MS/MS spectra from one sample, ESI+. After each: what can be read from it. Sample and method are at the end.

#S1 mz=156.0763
81.0435 4 C4H5N2+ from *Cc1cnc[nH]1
82.0522 9
83.0599 32 C4H7N2+ from *Cc1cnc[nH]1
84.0638 4
93.0447 25 C5H5N2+ loss of CH5NO2
94.0473 3
95.0599 5 C5H7N2+ loss of CH3NO2
110.0705 100 C5H8N3+ histidine immonium
111.0533 4
-> [M+H]+, C6H9N3O2, NC(Cc1cnc[nH]1)C(=O)O, histidine [level 2]. Belongs to Carboxylic acids and derivatives. It comes off at 0.5 min.

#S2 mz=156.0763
81.0453 5
82.0519 19
83.0604 25 C4H7N2+ from *Cc1cnc[nH]1
93.0447 32 C5H5N2+ loss of CH5NO2
94.0488 2
95.0595 7 C5H7N2+ loss of CH3NO2
110.0706 100 C5H8N3+ histidine immonium
111.0594 3
111.0753 6
-> [M+H]+ of histidine (C6H9N3O2); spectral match. C(c1cnc[nH]1)C(N)C(=O)O. Belongs to Carboxylic acids and derivatives. It comes off at 0.6 min.

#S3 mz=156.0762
81.0445 8 C4H5N2+ from *Cc1cnc[nH]1
82.0523 14
83.0599 44 C4H7N2+ from *Cc1cnc[nH]1
93.0436 30 C5H5N2+ loss of CH5NO2
94.0468 2
95.0595 10 C5H7N2+ loss of CH3NO2
110.0709 100 C5H8N3+ histidine immonium
111.0731 5
156.0753 2 C6H10N3O2+ precursor
-> Level 2: histidine | C6H9N3O2 | [M+H]+ | NC(Cc1cnc[nH]1)C(=O)O. (Organic acids and derivatives / Carboxylic acids and derivatives). It comes off at 0.7 min.

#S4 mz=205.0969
91.0537 13 C7H7+
115.0535 31 C9H7+ loss of C2H6N2O2
117.0557 10
118.0651 100 C8H8N+ from *c1c[nH]c2ccccc12
119.0673 7
130.0643 25 C9H8N+ indolylmethyl (quinolinium)
132.0794 27 C9H10N+ from *Cc1c[nH]c2ccccc12
142.0653 25 C10H8N+ loss of CH5NO2
143.0728 60 C10H9N+•
144.0784 44
146.0598 99 C9H8NO+ loss of C2H5NO
147.0624 7
159.0893 20
160.0704 5
170.0563 11
188.0711 15
-> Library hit: Tryptophan; C11H12N2O2; [M+H]+; NC(Cc1c[nH]c2ccccc12)C(=O)O. Belongs to Organoheterocyclic compounds / Indoles and derivatives. It comes off at 1.5 min.

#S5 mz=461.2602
86.0968 29 C5H12N+
87.0991 3
102.0539 6 C4H8NO2+
105.0638 3
120.0440 73 C7H6NO+
120.0799 5 C8H10N+
121.0481 8
121.0661 9
126.0550 10 C6H8NO2+
129.0644 3
129.1007 5 C6H13N2O+
130.0520 3
132.0829 2
132.1023 3
136.0768 4
138.0545 7 C7H8NO2+
144.0669 6
154.0491 17 C7H8NO3+
162.0562 3
171.0764 32 C7H11N2O3+
172.0578 5
180.1014 8 C10H14NO2+
189.0870 100 C7H13N2O4+
190.0908 12
197.1283 7 C10H17N2O2+
215.1400 10
217.0807 98 C8H13N2O5+
218.0835 6
245.1853 24 C12H25N2O3+
246.1845 3
264.0876 3
282.0959 5
284.1612 3
330.1712 5
382.1020 4
400.1095 14
-> C20H37N4O8+; most likely C20H36N4O8 as [M+H]+. No structure assigned. Estimated probability 0.95. It comes off at 4.2 min.

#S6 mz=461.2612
86.0964 38 C5H12N+
102.0544 6 C4H8NO2+
120.0431 39 C7H6NO+
120.0775 4
121.0637 7 C8H9O+
126.0543 12 C6H8NO2+
127.0337 2
129.1005 3
130.0494 4 C5H8NO3+
132.0997 5
136.0730 4
144.0646 6 C6H10NO3+
147.0762 2
147.1142 2
153.0636 3
154.0478 11 C5H6N4O2+•
162.0525 3
171.0764 15 C7H11N2O3+
172.0600 5 C7H10NO4+
180.1019 5 C10H14NO2+
189.0865 100 C7H13N2O4+
190.0880 6
197.1279 5 C10H17N2O2+
198.0878 4
212.1057 4
215.1373 6 C10H19N2O3+
217.0813 71 C8H13N2O5+
218.0840 7
245.1852 21 C12H25N2O3+
246.1870 3
282.0938 3
325.1880 4
330.1643 4 C14H24N3O6+
382.0976 3
400.1123 5
401.1084 2
-> C20H37N4O8+; most likely C20H36N4O8 as [M+H]+. No structure assigned. Estimated probability 0.95. It comes off at 4.2 min.

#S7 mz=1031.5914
337.2525 10 C24H33O+
338.2558 2
462.2674 100
463.2707 29
464.2684 8
480.2778 53
481.2810 15
482.2792 4
498.2883 38
499.2914 11
500.2891 3
516.2986 15
517.3018 4
1031.5917 13 C52H91N2O14S2+ precursor
-> Ion formula C52H91N2O14S2+; adduct and structure open. Likely class: Steroids and steroid derivatives. Estimated probability 1.00. It comes off at 4.5 min.

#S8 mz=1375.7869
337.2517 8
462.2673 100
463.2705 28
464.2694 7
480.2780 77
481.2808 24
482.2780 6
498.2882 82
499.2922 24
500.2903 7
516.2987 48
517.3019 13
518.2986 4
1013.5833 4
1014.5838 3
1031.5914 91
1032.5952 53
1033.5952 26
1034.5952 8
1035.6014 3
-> No confident match or formula. It comes off at 4.6 min.

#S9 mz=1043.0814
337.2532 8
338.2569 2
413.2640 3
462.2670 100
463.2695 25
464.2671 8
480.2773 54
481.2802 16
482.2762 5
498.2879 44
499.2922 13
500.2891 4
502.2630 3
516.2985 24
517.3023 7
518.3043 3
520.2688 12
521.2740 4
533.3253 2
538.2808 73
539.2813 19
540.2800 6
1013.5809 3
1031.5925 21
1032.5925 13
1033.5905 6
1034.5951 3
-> Unknown. It comes off at 4.6 min.

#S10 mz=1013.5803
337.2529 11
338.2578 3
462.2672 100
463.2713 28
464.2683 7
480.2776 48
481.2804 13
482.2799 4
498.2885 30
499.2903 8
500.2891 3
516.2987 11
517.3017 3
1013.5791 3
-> Not annotated. It comes off at 4.7 min.

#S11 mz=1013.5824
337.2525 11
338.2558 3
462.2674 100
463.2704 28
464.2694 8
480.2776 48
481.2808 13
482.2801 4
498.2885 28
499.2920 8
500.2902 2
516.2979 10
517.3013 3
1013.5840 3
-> Unknown. It comes off at 4.7 min.

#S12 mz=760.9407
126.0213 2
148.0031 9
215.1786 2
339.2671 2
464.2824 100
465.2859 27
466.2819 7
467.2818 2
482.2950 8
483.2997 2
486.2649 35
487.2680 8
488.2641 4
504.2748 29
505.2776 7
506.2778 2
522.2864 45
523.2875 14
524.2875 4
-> No annotation. It comes off at 5.0 min.

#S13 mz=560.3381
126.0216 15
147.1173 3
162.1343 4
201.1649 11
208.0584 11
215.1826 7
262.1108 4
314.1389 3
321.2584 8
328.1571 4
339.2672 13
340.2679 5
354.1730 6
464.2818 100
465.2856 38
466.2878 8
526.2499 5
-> No confident match or formula. It comes off at 5.1 min.

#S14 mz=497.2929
107.0850 4 C8H11+
109.1007 5 C8H13+
119.0845 4
121.1003 4
126.0209 15
133.1002 5 C10H13+
135.1162 6 C10H15+
145.1000 8 C11H13+
147.1160 8 C11H15+
149.1315 5 C11H17+
159.1163 8 C12H15+
161.1319 7 C12H17+
173.1319 4 C13H17+
175.1472 4 C13H19+
199.1470 5 C15H19+
201.1636 6 C15H21+
208.0627 7
213.1635 7 C16H21+
215.1790 10 C16H23+
227.1793 6 C17H23+
229.1577 5 C16H21O+
241.1954 5
253.1942 4 C19H25+
255.2094 7 C19H27+
291.2313 6 C19H31O2+
305.2465 4
321.2580 7 C21H37S+
339.2685 17 C21H39OS+
381.3146 4
399.3257 100 C27H43O2+ loss of H2O4S
400.3289 32
401.3326 4
417.3358 20 C27H45O3+ loss of SO3
418.3392 6
464.2826 46
465.2854 8
-> 5b-Cyprinol sulfate, CC(CCCC(CO)COS(=O)(=O)O)C1CCC2C3C(O)CC4CC(O)CCC4(C)C3CC(O)C12C or a close isomer (C27H48O8S, [M+H-2H2O]+). Likely class: Steroids and steroid derivatives. Estimated probability 0.95. It comes off at 5.2 min.
Chance of each structure for C27H48O8S [M+H-2H2O]+: 5b-Cyprinol sulfate, CC(CCCC(CO)COS(=O)(=O)O)C1CCC2C3C(O)CC4CC(O)CCC4(C)C3CC(O)C12C: 29% | something else: 71%

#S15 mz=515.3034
145.1004 6 C11H13+
147.1153 3 C11H15+
159.1159 6 C12H15+
173.1317 2 C13H17+
199.1469 3 C15H19+
213.1635 6 C16H21+
227.1791 5 C17H23+
241.1958 3
253.1949 5 C19H25+
255.2090 5 C19H27+
291.2304 3 C19H31O2+
305.2466 2 C20H33O2+
381.3145 3
399.3256 100 C24H47O2S+
400.3289 32
401.3316 4
417.3361 13 C27H45O3+ loss of H2O4S
418.3398 4
-> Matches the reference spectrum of CARP toxin. Formula C27H48O8S, ion [M+H-H2O]+, structure CC(CCCC(CO)COS(=O)(=O)O)C1CCC2C3C(O)CC4CC(O)CCC4(C)C3CC(O)C12C. Class: Lipids and lipid-like molecules / Steroids and steroid derivatives. It comes off at 5.2 min.

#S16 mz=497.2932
107.0845 3
109.1005 4
119.0851 3
121.1006 3
126.0212 4
133.1000 4
135.1158 4 C10H15+
145.1003 8 C11H13+
147.1159 6 C11H15+
149.1315 3
159.1164 8 C12H15+
161.1318 4 C12H17+
171.1163 3
173.1315 3
185.1313 3
187.1479 3
199.1483 5
201.1640 4
213.1632 7 C16H21+
215.1790 5 C16H23+
227.1788 6 C17H23+
231.1740 2
241.1948 4 C18H25+
253.1951 4
255.2096 8 C19H27+
291.2317 7 C19H31O2+
305.2479 5
317.2477 2
339.2681 4
381.3158 5 C24H45OS+
399.3257 100 C27H43O2+ loss of H2O4S
400.3289 32
401.3320 4
417.3360 22 C27H45O3+ loss of SO3
418.3398 7
464.2832 10
-> Ion formula C27H45O6S+; adduct and structure open. Likely class: Steroids and steroid derivatives. Estimated probability 1.00. It comes off at 5.2 min.

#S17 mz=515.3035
145.1001 5 C11H13+
159.1164 6 C12H15+
199.1471 3 C15H19+
213.1631 6 C16H21+
215.1795 3 C16H23+
227.1785 5 C17H23+
241.1945 3 C18H25+
253.1944 5 C19H25+
254.1999 2
255.2105 5 C19H27+
291.2310 2 C19H31O2+
305.2470 2 C20H33O2+
381.3155 3 C24H45OS+
399.3257 100 C24H47O2S+
400.3292 33
401.3321 5
417.3361 12 C27H45O3+ loss of H2O4S
418.3390 4
-> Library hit: CARP toxin; C27H48O8S; [M+H-H2O]+; CC(CCCC(CO)COS(=O)(=O)O)C1CCC2C3C(O)CC4CC(O)CCC4(C)C3CC(O)C12C. Ambiguous: CC(CCCC(C)(O)COS(=O)(=O)O)C1CCC2C3C(O)CC4CC(O)CCC4(C)C3CC(O)C12C fits too. (Lipids and lipid-like molecules / Steroids and steroid derivatives). It comes off at 5.2 min.

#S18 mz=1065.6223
399.3259 63 C24H47O2S+
400.3293 18
401.3321 3
417.3365 100 C24H49O3S+
418.3400 29
419.3434 5
435.3466 7
436.3506 2
479.2826 22
480.2863 6
497.2932 44
498.2965 13
499.2949 4
515.3034 8
516.3064 2
533.3140 10
534.3179 3
887.6964 2
905.7079 5
906.7108 3
967.6548 4
968.6581 2
985.6655 9
986.6691 6
987.6703 2
-> Ion formula C54H97O16S2+; adduct and structure open. Likely class: Steroids and steroid derivatives. Estimated probability 1.00. It comes off at 5.2 min.
Chance of each structure for C27H48O8S [2M+H]+: 5b-Cyprinol sulfate, CC(CCCC(CO)COS(=O)(=O)O)C1CCC2C3C(O)CC4CC(O)CCC4(C)C3CC(O)C12C: 24% | CC(CCCC(CO)COS(=O)(=O)O)C1CCC2C3C(O)CC4CC(O)CCC4(C)C3C(O)CC12C: 7% | CC(CCCC(C)(O)COS(=O)(=O)O)C1CCC2C3C(O)CC4CC(O)CCC4(C)C3CC(O)C12C: 3% | something else: 66%

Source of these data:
Source given for the study: food metagenome
MS platform: maXis
Sample: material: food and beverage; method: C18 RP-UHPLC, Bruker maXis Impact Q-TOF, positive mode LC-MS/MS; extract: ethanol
Title: Global Foodomics dataset 3500
Keywords: food
